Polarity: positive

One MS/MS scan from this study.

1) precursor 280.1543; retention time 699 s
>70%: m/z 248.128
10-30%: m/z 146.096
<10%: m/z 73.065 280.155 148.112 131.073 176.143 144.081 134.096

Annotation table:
1 (280.1543): Ion formula C15H22NO4+; adduct and structure open. Likely class: Carboxylic acids and derivatives. (p = 1.00).
Peaks:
m/z 73.065 C4H9O+
m/z 146.096 C10H12N+
m/z 148.112 C10H14N+
m/z 176.143 C12H18N+
m/z 248.128 C14H18NO3+ loss of CH4O
m/z 280.155 C15H22NO4+ precursor
